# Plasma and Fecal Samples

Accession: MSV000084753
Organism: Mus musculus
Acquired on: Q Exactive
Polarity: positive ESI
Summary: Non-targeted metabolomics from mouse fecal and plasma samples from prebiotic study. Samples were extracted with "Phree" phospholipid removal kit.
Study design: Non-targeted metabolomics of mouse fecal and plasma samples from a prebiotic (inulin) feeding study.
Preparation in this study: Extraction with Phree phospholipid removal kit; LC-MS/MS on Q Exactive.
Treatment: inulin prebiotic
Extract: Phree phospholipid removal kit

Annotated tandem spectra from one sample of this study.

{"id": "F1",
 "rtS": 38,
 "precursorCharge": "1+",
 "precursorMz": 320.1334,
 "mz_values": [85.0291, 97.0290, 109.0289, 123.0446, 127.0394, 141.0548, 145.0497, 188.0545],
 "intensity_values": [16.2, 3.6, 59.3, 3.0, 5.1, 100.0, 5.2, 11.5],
 "ion": ["C4H5O2+", "", "C6H5O2+", "", "C6H7O3+ (loss of C7H15NO5)", "C7H9O3+ (loss of C6H13NO5)", "C6H9O4+ (loss of C7H13NO4)", ""]}
Call: Likely formula C13H18O8 ([M+NH4]+, ion C13H22NO8+). Likely class: Organooxygen compounds.
Candidates for C13H18O8 [M+NH4]+, with the chance of each: Methoxybenzenediol + O-Hex, COc1cc(O)ccc1OC1OC(CO)C(O)C(O)C1O, p=26%; COc1cc(O)cc(OC2OC(CO)C(O)C(O)C2O)c1, p=13%; Tachioside, COc1cc(OC2OC(CO)C(O)C(O)C2O)ccc1O, p=12%; COc1ccc(O)c(OC2OC(CO)C(O)C(O)C2O)c1, p=7%; COc1c(O)cccc1OC1OC(CO)C(O)C(O)C1O, p=6%; something else, p=36%

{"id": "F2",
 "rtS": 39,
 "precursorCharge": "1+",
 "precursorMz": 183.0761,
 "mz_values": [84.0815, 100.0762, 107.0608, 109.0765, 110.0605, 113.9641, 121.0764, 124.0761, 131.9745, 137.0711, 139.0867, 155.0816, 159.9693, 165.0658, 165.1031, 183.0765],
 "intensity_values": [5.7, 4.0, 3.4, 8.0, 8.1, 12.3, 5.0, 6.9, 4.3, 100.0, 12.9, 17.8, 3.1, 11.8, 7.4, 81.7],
 "ion": ["C5H10N+ (loss of C3HNO3)", "", "", "C6H9N2+ (loss of C2H2O3)", "C6H8NO+ (loss of C2H3NO2)", "", "C7H9N2+ (loss of CH2O3)", "C7H10NO+ (loss of CHNO2)", "", "C7H9N2O+ (loss of CH2O2)", "C7H11N2O+ (loss of CO2)", "C7H11N2O2+ (loss of CO)", "", "C8H9N2O2+ (loss of H2O)", "", "precursor"]}
Call: Composition C8H11N2O3+; not identified further.

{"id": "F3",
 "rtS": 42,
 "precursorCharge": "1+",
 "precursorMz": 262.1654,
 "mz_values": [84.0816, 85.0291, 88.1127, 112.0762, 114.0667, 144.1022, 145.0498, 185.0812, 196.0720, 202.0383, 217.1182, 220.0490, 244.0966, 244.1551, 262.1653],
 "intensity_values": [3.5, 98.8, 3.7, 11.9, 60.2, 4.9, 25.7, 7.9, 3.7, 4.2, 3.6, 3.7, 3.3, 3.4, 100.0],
 "ion": ["", "C4H5O2+ (loss of C8H19NO3)", "", "C6H10NO+ (loss of C6H14O4)", "", "C7H14NO2+ (loss of C5H10O3)", "C6H9O4+ (loss of C6H15NO)", "C9H13O4+ (loss of C3H11NO)", "", "", "", "", "", "", "precursor"]}
Call: Lipid: CAR 5:0;O (C12H23NO5, [M+H]+).

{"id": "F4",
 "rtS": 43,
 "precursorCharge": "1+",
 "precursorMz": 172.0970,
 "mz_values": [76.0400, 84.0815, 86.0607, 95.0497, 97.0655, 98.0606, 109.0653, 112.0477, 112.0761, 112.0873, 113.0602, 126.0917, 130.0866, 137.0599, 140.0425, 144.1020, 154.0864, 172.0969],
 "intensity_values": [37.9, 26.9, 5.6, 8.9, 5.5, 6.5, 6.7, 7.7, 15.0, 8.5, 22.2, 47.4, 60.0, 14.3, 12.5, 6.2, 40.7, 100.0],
 "ion": ["C2H6NO2+ (loss of C6H8O)", "C5H10N+ (loss of C3H4O3)", "C4H8NO+ (loss of C4H6O2)", "C6H7O+ (loss of C2H7NO2)", "C6H9O+ (loss of C2H5NO2)", "C5H8NO+ (loss of C3H6O2)", "C7H9O+ (loss of CH5NO2)", "", "C6H10NO+ (loss of C2H4O2)", "", "C6H9O2+ (loss of C2H5NO)", "C7H12NO+ (loss of CH2O2)", "C6H12NO2+ (loss of C2H2O)", "C8H9O2+ (loss of H2O + NH3)", "", "C7H14NO2+ (loss of CO)", "C8H12NO2+ (loss of H2O)", "precursor"]}
Call: Composition C8H14NO3+; not identified further.

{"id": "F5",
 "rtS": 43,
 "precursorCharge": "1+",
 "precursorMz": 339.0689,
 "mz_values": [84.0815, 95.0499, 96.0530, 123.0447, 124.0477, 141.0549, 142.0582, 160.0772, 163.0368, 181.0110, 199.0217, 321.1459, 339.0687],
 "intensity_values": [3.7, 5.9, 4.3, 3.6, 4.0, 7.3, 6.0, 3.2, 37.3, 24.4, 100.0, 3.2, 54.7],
 "ion": ["", "C6H7O+", "", "", "", "C7H9O3+ (loss of C6H7NaO6)", "", "", "C7H8NaO3+ (loss of C6H8O6)", "C6H6NaO5+ (loss of C7H10O4)", "C6H8NaO6+ (loss of C7H8O3)", "", "precursor"]}
Call: Likely formula C13H16O9 ([M+Na]+, ion C13H16NaO9+). Likely class: Organooxygen compounds.

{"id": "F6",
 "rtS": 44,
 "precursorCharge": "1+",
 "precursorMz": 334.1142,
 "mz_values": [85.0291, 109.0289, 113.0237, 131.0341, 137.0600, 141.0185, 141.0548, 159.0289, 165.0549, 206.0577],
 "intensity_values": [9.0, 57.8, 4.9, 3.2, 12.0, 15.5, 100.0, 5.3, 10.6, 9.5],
 "ion": ["C4H5O2+", "C6H5O2+", "C5H5O3+", "", "C8H9O2+ (loss of C5H11NO7)", "C6H5O4+ (loss of C7H15NO5)", "C7H9O3+ (loss of C6H11NO6)", "C6H7O5+ (loss of C7H13NO4)", "C9H9O3+ (loss of C4H11NO6)", ""]}
Call: Likely formula C13H16O9 ([M+NH4]+, ion C13H20NO9+). Likely class: Organooxygen compounds.
Candidates for C13H16O9 [M+NH4]+, with the chance of each: 2-methoxyhydroquinone glucuronide, COc1cc(OC2OC(C(=O)O)C(O)C(O)C2O)ccc1O, p=12%; something else, p=88%

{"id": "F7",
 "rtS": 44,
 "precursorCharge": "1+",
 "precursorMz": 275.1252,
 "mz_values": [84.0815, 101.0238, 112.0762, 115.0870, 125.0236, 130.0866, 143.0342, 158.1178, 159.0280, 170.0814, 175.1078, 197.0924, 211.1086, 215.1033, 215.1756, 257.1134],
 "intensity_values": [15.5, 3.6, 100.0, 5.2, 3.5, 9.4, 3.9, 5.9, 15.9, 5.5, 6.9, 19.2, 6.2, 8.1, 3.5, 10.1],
 "ion": ["C5H10N+ (loss of C6H9NO6)", "", "C6H10NO+ (loss of C5H9NO5)", "C5H11N2O+ (loss of C6H8O5)", "", "C6H12NO2+ (loss of C5H7NO4)", "", "C8H16NO2+ (loss of C3H3NO4)", "", "C8H12NO3+ (loss of C3H7NO3)", "C7H15N2O3+ (loss of C4H4O3)", "C9H13N2O3+ (loss of C2H6O3)", "C10H15N2O3+ (loss of CH2O2 + H2O)", "C9H15N2O4+ (loss of C2H4O2)", "", "C11H17N2O5+ (loss of H2O)"]}
Call: Likely formula C11H18N2O6 ([M+H]+, ion C11H19N2O6+). Likely class: Carboxylic acids and derivatives.
Candidates for C11H18N2O6 [M+H]+, with the chance of each: CC(=O)NCCCC(NC(=O)CCC(=O)O)C(=O)O (in silico), p=16%; CC(=O)NC(CCCNC(=O)CCC(=O)O)C(=O)O (in silico), p=5%; something else, p=79%

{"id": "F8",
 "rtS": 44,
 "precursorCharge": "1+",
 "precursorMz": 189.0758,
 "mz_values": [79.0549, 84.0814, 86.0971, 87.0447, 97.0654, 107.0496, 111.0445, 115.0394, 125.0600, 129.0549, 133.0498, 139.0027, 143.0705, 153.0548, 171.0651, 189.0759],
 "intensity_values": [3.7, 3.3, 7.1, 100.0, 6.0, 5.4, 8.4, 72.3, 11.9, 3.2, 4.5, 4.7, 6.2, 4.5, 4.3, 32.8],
 "ion": ["", "", "", "C4H7O2+ (loss of C4H6O3)", "C6H9O+ (loss of C2H4O4)", "C7H7O+ (loss of CH6O4)", "C6H7O2+ (loss of C2H6O3)", "C5H7O3+ (loss of C3H6O2)", "C7H9O2+ (loss of CH2O2 + H2O)", "", "C5H9O4+ (loss of C3H4O)", "", "C7H11O3+ (loss of CH2O2)", "C8H9O3+ (loss of 2 H2O)", "C8H11O4+ (loss of H2O)", "precursor"]}
Call: Composition C8H13O5+; not identified further.

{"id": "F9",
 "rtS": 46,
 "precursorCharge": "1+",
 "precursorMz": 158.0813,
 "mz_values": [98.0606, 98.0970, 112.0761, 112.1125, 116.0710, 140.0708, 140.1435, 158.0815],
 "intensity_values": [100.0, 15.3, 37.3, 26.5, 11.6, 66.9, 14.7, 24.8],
 "ion": ["C5H8NO+ (loss of C2H4O2)", "", "C6H10NO+ (loss of CH2O2)", "", "C5H10NO2+ (loss of C2H2O)", "C7H10NO2+ (loss of H2O)", "", "precursor"]}
Call: Composition C7H12NO3+; not identified further.

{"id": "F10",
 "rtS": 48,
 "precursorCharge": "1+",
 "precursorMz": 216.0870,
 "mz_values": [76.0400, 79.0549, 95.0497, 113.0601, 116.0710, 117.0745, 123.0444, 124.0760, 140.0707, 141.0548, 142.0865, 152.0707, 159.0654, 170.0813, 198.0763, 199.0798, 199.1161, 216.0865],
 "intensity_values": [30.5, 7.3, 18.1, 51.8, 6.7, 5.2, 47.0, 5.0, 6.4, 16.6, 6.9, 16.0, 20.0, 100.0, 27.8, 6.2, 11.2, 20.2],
 "ion": ["C2H6NO2+ (loss of C7H8O3)", "C6H7+ (loss of C3H7NO5)", "C6H7O+ (loss of C3H7NO4)", "C6H9O2+ (loss of C3H5NO3)", "C5H10NO2+ (loss of C4H4O3)", "", "C7H7O2+ (loss of C2H7NO3)", "C7H10NO+ (loss of C2H4O4)", "C7H10NO2+ (loss of C2H4O3)", "C7H9O3+ (loss of C2H5NO2)", "C7H12NO2+ (loss of C2H2O3)", "C8H10NO2+ (loss of CH2O2 + H2O)", "C7H11O4+ (loss of C2H3NO)", "C8H12NO3+ (loss of CH2O2)", "C9H12NO4+ (loss of H2O)", "", "", "precursor"]}
Call: Likely formula C9H13NO5 ([M+H]+, ion C9H14NO5+). Likely class: Carboxylic acids and derivatives.

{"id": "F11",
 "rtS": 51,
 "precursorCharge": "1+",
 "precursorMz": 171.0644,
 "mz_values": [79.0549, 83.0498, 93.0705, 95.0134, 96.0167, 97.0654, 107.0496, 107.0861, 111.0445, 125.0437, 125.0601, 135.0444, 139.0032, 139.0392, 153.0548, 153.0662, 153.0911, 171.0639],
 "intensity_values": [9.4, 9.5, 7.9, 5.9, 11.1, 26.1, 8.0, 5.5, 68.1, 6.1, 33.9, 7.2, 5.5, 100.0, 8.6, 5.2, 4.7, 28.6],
 "ion": ["", "C5H7O+ (loss of C3H4O3)", "C7H9+ (loss of CH2O4)", "", "", "C6H9O+ (loss of C2H2O3)", "C7H7O+ (loss of CH2O2 + H2O)", "", "C6H7O2+ (loss of C2H4O2)", "", "C7H9O2+ (loss of CH2O2)", "", "", "C7H7O3+ (loss of CH4O)", "C8H9O3+ (loss of H2O)", "", "", "precursor"]}
Call: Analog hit: 3,4-Dihydroxymandelic acid | O=C(O)C(O)c1ccc(O)c(O)c1 | [M+H-H2O]+ | delta +4.0313 | +H4. 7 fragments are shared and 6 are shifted. That gives C8H11O4+. The formula is firmer than the structure.

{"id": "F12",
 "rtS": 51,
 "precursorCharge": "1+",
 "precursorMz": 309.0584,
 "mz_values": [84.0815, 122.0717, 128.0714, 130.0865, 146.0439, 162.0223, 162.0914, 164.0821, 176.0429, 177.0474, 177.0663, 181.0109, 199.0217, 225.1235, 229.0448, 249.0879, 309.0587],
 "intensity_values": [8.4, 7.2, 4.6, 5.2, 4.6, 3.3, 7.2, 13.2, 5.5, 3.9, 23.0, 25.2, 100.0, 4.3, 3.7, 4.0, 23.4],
 "ion": ["", "", "", "", "", "", "", "", "", "", "", "C6H6NaO5+ (loss of C6H8O3)", "C6H8NaO6+ (loss of C6H6O2)", "", "", "", "precursor"]}
Call: Likely formula C12H14O8 ([M+Na]+, ion C12H14NaO8+).
Candidates for C12H14O8 [M+Na]+, with the chance of each: O=C(O)C1OC(Oc2cccc(O)c2)C(O)C(O)C1O, p=18%; Quinol glucuronide, O=C(O)C1OC(Oc2ccc(O)cc2)C(O)C(O)C1O, p=15%; Diphenol glucuronide, O=C(O)C1OC(Oc2ccccc2O)C(O)C(O)C1O, p=13%; something else, p=54%

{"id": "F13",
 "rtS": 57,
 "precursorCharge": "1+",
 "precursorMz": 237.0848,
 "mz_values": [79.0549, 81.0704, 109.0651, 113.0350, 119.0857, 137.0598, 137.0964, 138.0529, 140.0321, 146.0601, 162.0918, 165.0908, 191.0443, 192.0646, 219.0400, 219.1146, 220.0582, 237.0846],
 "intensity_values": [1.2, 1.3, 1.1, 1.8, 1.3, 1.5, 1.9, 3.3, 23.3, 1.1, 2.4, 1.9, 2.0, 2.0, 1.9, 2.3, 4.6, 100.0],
 "ion": ["C6H7+ (loss of C3H7N2NaO4)", "C6H9+ (loss of C3H5N2NaO4)", "C7H9O+ (loss of C2H5N2NaO3)", "C4H5N2O2+ (loss of C5H9NaO2)", "C9H11+ (loss of H3N2NaO4)", "C8H9O2+ (loss of CH5N2NaO2)", "", "C5H9NNaO2+ (loss of C4H5NO2)", "C4H7NNaO3+ (loss of C5H7NO)", "C9H8NO+ (loss of H6NNaO3)", "", "", "", "C8H11NNaO3+ (loss of CH3NO)", "", "", "C9H11NNaO4+ (loss of NH3)", "precursor"]}
Call: Likely formula C9H14N2O4 ([M+Na]+, ion C9H14N2NaO4+). Likely class: Carboxylic acids and derivatives.

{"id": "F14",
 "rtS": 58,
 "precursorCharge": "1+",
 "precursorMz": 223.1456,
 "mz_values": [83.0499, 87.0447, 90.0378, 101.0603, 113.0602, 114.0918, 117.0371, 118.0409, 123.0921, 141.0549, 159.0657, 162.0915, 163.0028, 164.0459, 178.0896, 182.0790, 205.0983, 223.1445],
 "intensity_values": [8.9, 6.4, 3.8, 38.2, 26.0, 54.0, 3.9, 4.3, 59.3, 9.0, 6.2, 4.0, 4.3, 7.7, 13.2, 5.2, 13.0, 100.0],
 "ion": ["C5H7O+ (loss of C7H12N2O)", "C4H7O2+ (loss of C8H12N2)", "", "C5H9O2+ (loss of C7H10N2)", "C6H9O2+ (loss of C6H10N2)", "C6H12NO+ (loss of C6H7NO)", "", "", "C7H11N2+ (loss of C5H8O2)", "", "", "C10H12NO+ (loss of C2H7NO)", "", "", "", "", "", "precursor"]}
Call: Composition C12H19N2O2+; not identified further.

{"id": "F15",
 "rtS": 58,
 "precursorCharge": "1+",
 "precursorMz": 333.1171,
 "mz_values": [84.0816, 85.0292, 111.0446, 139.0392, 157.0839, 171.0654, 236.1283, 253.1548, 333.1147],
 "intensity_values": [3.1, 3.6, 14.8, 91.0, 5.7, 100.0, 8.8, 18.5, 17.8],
 "ion": ["", "", "C6H7O2+", "C7H7O3+ (loss of C7H14O6)", "", "C8H11O4+ (loss of C6H10O5)", "", "", ""]}
Call: Likely formula C14H20O9 ([M+H]+, ion C14H21O9+). Likely class: Organooxygen compounds.
Candidates for C14H20O9 [M+H]+, with the chance of each: Koaburaside, COc1cc(OC2OC(CO)C(O)C(O)C2O)cc(OC)c1O, p=23%; Leonuriside A, COc1cc(O)cc(OC)c1OC1OC(CO)C(O)C(O)C1O, p=7%; COc1ccc(O)c(OC2OC(CO)C(O)C(O)C2O)c1OC, p=3%; COc1cc(OC2OC(CO)C(O)C(O)C2O)cc(O)c1OC, p=3%; something else, p=64%

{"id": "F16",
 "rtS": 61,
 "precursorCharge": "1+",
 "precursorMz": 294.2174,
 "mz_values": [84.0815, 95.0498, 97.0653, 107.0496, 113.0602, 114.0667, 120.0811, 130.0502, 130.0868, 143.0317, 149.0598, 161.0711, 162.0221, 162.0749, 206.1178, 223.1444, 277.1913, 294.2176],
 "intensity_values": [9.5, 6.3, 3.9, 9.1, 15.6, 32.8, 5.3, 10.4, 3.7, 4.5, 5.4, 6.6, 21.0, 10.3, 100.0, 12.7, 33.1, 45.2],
 "ion": ["C5H10N+", "C6H7O+ (loss of C10H21N3O)", "", "C7H7O+ (loss of C9H21N3O)", "C6H9O2+ (loss of C10H19N3)", "C4H8N3O+ (loss of C12H20O)", "C8H10N+ (loss of C8H18N2O2)", "", "", "", "C9H9O2+ (loss of C7H19N3)", "C9H9N2O+ (loss of C7H19NO)", "", "", "C12H16NO2+ (loss of C4H12N2)", "C12H19N2O2+ (loss of C4H9N)", "C16H25N2O2+ (loss of NH3)", "precursor"]}
Call: Composition C16H28N3O2+; not identified further.

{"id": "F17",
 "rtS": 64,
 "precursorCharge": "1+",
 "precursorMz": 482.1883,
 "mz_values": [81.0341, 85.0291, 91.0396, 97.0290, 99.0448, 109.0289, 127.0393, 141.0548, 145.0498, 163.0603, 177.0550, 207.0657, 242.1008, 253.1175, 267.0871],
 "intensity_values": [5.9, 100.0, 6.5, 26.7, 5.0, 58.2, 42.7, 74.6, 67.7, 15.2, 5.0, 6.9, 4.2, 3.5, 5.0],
 "ion": ["C5H5O+", "C4H5O2+", "", "C5H5O2+", "", "C6H5O2+", "C6H7O3+", "C7H9O3+", "C6H9O4+", "C6H11O5+", "", "C11H11O4+", "", "", ""]}
Call: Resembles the [M+NH4]+ spectrum of Orcinol gentiobioside (Cc1cc(O)cc(OC2OC(COC3OC(CO)C(O)C(O)C3O)C(O)C(O)C2O)c1, m/z 466.1919); the precursor differs by +O. 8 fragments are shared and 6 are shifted. So [M+NH4]+ of C19H28O13. Reads as an extra oxygen (hydroxylated or oxidized form). The scaffold is a hypothesis.

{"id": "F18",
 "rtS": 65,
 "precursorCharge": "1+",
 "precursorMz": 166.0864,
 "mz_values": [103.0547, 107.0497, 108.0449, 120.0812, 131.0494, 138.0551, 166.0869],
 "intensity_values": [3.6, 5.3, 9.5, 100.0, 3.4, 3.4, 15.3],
 "ion": ["C8H7+ (loss of CH5NO2)", "C7H7O+ (loss of C2H5NO)", "", "C8H10N+ (loss of CH2O2)", "C9H7O+ (loss of H2O + NH3)", "", "precursor"]}
Call: C9H11NO2, seen as [M+H]+. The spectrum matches Phenylalanine, NC(Cc1ccccc1)C(=O)O (MSI level 2). Belongs to Organic acids and derivatives / Carboxylic acids and derivatives.

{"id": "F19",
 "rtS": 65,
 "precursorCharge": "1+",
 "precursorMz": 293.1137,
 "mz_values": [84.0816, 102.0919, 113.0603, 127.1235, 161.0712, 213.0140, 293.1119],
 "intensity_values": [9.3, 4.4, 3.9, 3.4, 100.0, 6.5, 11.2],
 "ion": ["C5H10N+", "C5H12NO+ (loss of C9H5NO4)", "", "", "C9H9N2O+ (loss of C5H8O4)", "", "precursor"]}
Call: Likely formula C14H16N2O5 ([M+H]+, ion C14H17N2O5+).

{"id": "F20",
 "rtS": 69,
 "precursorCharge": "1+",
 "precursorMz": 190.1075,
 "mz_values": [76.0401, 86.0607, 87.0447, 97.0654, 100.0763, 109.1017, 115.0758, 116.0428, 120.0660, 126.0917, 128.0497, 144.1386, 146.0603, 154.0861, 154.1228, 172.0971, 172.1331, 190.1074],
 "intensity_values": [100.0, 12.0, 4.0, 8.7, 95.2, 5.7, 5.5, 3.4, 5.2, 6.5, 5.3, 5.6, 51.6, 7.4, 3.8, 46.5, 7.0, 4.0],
 "ion": ["C2H6NO2+ (loss of C6H10O2)", "C4H8NO+ (loss of C4H8O3)", "C4H7O2+ (loss of C4H9NO2)", "C6H9O+ (loss of C2H7NO3)", "C5H10NO+ (loss of C3H6O3)", "", "C6H11O2+ (loss of C2H5NO2)", "", "C4H10NO3+ (loss of C4H6O)", "C7H12NO+ (loss of CH2O2 + H2O)", "", "", "", "C8H12NO2+ (loss of 2 H2O)", "", "C8H14NO3+ (loss of H2O)", "", "precursor"]}
Call: Composition C8H16NO4+; not identified further. Likely class: Carboxylic acids and derivatives.

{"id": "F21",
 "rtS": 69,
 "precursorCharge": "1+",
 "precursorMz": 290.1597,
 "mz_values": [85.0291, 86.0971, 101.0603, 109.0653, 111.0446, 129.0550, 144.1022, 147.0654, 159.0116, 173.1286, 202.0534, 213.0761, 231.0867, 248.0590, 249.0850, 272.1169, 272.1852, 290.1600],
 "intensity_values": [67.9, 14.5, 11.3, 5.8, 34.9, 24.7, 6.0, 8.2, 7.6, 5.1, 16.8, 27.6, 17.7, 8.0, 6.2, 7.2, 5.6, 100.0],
 "ion": ["C4H5O2+", "C5H12N+", "C5H9O2+ (loss of C8H15NO4)", "C7H9O+ (loss of C6H15NO5)", "C6H7O2+ (loss of C7H17NO4)", "C6H9O3+ (loss of C7H15NO3)", "C7H14NO2+ (loss of C6H10O4)", "C6H11O4+ (loss of C7H13NO2)", "", "", "", "C10H13O5+ (loss of C3H11NO)", "C10H15O6+ (loss of C3H9N)", "", "", "", "", "precursor"]}
Call: Fragments are those of a acylcarnitine. Mass fits CAR 6:1;O2, C13H23NO6, as [M+H]+.

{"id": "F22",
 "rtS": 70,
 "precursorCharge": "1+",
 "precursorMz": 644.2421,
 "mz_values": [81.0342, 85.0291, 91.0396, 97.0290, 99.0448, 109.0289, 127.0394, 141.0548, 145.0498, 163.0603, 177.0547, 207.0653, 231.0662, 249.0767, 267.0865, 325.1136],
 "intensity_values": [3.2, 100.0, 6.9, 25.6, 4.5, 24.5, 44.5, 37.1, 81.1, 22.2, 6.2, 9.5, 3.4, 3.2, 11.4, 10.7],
 "ion": ["", "C4H5O2+", "C3H7O3+", "C5H5O2+", "C5H7O2+", "C6H5O2+", "C6H7O3+", "C7H9O3+", "C6H9O4+", "C6H11O5+", "C10H9O3+", "C11H11O4+", "", "", "C13H15O6+", "C12H21O10+"]}
Call: Likely formula C25H38O18 ([M+NH4]+, ion C25H42NO18+).
Candidates for C25H38O18 [M+NH4]+, with the chance of each: COc1cc(O)ccc1OC1OC(COC2OC(COC3OC(CO)C(O)C(O)C3O)C(O)C(O)C2O)C(O)C(O)C1O, p=7%; COc1cc(OC2OC(COC3OC(COC4OC(CO)C(O)C(O)C4O)C(O)C(O)C3O)C(O)C(O)C2O)ccc1O, p=7%; COc1ccc(OC2OC(COC3OC(COC4OC(CO)C(O)C(O)C4O)C(O)C(O)C3O)C(O)C(O)C2O)cc1O, p=6%; something else, p=80%

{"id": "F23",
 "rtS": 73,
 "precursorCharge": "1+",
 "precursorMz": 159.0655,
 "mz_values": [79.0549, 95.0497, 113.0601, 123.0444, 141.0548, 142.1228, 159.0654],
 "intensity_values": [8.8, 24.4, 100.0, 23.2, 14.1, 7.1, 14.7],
 "ion": ["C6H7+ (loss of CH4O4)", "C6H7O+ (loss of CH2O2 + H2O)", "C6H9O2+ (loss of CH2O2)", "C7H7O2+ (loss of 2 H2O)", "C7H9O3+ (loss of H2O)", "", "precursor"]}
Call: Composition C7H11O4+; not identified further.

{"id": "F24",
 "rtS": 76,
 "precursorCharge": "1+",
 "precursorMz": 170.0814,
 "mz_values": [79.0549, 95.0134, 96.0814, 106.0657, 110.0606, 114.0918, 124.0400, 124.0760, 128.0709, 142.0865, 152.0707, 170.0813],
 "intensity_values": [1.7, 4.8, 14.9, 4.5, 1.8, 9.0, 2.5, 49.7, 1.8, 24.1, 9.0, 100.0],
 "ion": ["", "C5H3O2+ (loss of C3H9NO)", "C6H10N+ (loss of C2H2O3)", "C7H8N+ (loss of CH2O2 + H2O)", "", "C6H12NO+ (loss of C2O2)", "C6H6NO2+ (loss of C2H6O)", "C7H10NO+ (loss of CH2O2)", "", "C7H12NO2+ (loss of CO)", "C8H10NO2+ (loss of H2O)", "precursor"]}
Call: Composition C8H12NO3+; not identified further.

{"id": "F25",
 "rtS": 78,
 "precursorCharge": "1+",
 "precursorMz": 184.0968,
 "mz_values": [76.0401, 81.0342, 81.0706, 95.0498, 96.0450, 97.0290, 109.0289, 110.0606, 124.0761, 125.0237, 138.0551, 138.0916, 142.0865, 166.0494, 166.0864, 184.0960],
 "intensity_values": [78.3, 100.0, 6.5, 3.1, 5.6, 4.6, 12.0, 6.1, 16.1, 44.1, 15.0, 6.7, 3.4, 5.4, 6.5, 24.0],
 "ion": ["C2H6NO2+ (loss of C7H8O)", "C5H5O+ (loss of C4H9NO2)", "C6H9+ (loss of C3H5NO3)", "", "C5H6NO+ (loss of C4H8O2)", "C5H5O2+ (loss of C4H9NO)", "C6H5O2+ (loss of C3H9NO)", "C6H8NO+ (loss of C3H6O2)", "C7H10NO+ (loss of C2H4O2)", "C6H5O3+ (loss of C3H9N)", "C7H8NO2+ (loss of C2H6O)", "C8H12NO+ (loss of CH2O2)", "", "", "C9H12NO2+ (loss of H2O)", "precursor"]}
Call: Composition C9H14NO3+; not identified further.

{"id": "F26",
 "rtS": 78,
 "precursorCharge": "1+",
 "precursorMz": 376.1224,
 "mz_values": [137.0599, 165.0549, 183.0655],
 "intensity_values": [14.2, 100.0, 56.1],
 "ion": ["C8H9O2+", "C9H9O3+", "C9H11O4+ (loss of C6H11NO6)"]}
Call: Likely formula C15H18O10 ([M+NH4]+, ion C15H22NO10+). Likely class: Organooxygen compounds.
Candidates for C15H18O10 [M+NH4]+, with the chance of each: O=C(O)CCc1cc(O)cc(OC2OC(C(=O)O)C(O)C(O)C2O)c1, p=8%; O=C(CCc1cc(O)cc(O)c1)OC1OC(C(=O)O)C(O)C(O)C1O (in silico), p=3%; something else, p=89%

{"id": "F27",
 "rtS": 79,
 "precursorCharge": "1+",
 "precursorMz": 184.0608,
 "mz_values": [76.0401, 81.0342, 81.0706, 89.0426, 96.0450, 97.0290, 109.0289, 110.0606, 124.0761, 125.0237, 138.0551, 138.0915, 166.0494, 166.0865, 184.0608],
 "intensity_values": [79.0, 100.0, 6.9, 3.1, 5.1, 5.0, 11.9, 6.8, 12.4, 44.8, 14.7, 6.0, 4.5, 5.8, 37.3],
 "ion": ["C2H6NO2+ (loss of C6H4O2)", "C5H5O+ (loss of C3H5NO3)", "C6H9+ (loss of C2HNO4)", "", "C5H6NO+ (loss of C3H4O3)", "C5H5O2+ (loss of C3H5NO2)", "C6H5O2+ (loss of C2H5NO2)", "C6H8NO+ (loss of C2H2O3)", "", "C6H5O3+ (loss of C2H5NO)", "C7H8NO2+ (loss of CH2O2)", "", "C8H8NO3+ (loss of H2O)", "", "precursor"]}
Call: Likely formula C8H9NO4 ([M+H]+, ion C8H10NO4+). Likely class: Carboxylic acids and derivatives.
Candidates for C8H9NO4 [M+H]+, with the chance of each: 2-[[2-(furan-2-yl)acetyl]amino]acetic acid, O=C(O)CNC(=O)Cc1ccco1 (in silico), p=15%; something else, p=85%

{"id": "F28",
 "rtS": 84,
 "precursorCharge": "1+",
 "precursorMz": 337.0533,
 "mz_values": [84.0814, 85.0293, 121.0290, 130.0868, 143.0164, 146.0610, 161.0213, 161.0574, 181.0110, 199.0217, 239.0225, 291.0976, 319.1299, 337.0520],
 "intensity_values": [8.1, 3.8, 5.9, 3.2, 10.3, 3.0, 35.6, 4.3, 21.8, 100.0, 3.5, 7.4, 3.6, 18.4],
 "ion": ["", "", "C7H5O2+", "", "", "", "C7H6NaO3+ (loss of C6H8O6)", "C8H10NaO2+ (loss of C5H4O7)", "C6H6NaO5+ (loss of C7H8O4)", "C6H8NaO6+ (loss of C7H6O3)", "", "", "", "precursor"]}
Call: Likely formula C13H14O9 ([M+Na]+, ion C13H14NaO9+). Likely class: Organooxygen compounds.
Candidates for C13H14O9 [M+Na]+, with the chance of each: O=C(OC1OC(C(=O)O)C(O)C(O)C1O)c1ccc(O)cc1, p=6%; O=C(O)c1ccc(OC2OC(C(=O)O)C(O)C(O)C2O)cc1, p=4%; 1-Salicylate glucuronide, O=C(O)c1ccccc1OC1OC(C(=O)O)C(O)C(O)C1O, p=4%; O=C(OC1OC(C(=O)O)C(O)C(O)C1O)c1cccc(O)c1, p=3%; something else, p=83%

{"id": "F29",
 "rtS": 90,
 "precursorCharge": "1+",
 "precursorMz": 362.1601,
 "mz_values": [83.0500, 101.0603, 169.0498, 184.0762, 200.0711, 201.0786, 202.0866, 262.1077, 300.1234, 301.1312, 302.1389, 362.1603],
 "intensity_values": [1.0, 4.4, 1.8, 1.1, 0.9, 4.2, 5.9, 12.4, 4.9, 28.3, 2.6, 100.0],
 "ion": ["", "C5H9O2+", "C8H9O4+ (loss of C11H15NO2)", "", "", "C12H11NO2+•", "C12H12NO2+ (loss of C7H12O4)", "C14H16NO4+ (loss of C5H8O2)", "C17H18NO4+ (loss of C2H6O2)", "C17H19NO4+•", "C17H20NO4+ (loss of C2H4O2)", "precursor"]}
Call: Precursor ion composition C19H24NO6+; no structure assigned.
